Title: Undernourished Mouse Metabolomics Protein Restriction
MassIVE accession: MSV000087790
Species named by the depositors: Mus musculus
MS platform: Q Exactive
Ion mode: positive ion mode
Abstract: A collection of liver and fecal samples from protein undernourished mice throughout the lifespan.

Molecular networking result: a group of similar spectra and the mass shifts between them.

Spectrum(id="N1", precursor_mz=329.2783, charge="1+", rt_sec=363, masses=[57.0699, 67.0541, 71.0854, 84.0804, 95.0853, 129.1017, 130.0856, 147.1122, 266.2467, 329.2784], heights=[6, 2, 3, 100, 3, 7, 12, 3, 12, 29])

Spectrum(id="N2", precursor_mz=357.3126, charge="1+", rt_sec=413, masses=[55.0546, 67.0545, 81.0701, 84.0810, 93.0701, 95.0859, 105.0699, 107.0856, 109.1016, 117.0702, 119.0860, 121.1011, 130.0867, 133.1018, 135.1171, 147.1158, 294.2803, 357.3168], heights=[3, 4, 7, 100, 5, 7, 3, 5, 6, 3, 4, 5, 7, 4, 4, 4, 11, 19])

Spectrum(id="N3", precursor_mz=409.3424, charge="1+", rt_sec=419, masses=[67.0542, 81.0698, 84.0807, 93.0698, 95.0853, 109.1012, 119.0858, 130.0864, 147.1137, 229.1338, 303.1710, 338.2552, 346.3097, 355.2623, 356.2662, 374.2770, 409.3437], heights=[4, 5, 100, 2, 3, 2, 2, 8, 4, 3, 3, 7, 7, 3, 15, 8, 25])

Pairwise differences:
N1 to N3: +80.0641, +C6H8
N2 to N3: +52.0299, +C4H4

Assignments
N1: Peaks explained: 266.2467 C17H32NO+, 147.1122 C6H15N2O2+, 130.0856 C6H12NO2+, 129.1017 C6H13N2O+, 84.0804 C5H10N+. C18H36N2O3, seen as [M+H]+. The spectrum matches Lauroyl Lysine, CCCCCCCCCCCC(=O)NCCCCC(N)C(=O)O (MSI level 2). Could also be Lys-C12:0.
N3: C24H44N2O3, [M+H]+: FA 18:2 amide of lysine or an isomer (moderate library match).
N2: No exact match. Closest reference: FA 14:1 amide of lysine ([M+H]+ 355.2955), shifted by +2.0157 (+H2). That gives C20H40N2O3 ([M+H]+). The link is tentative.
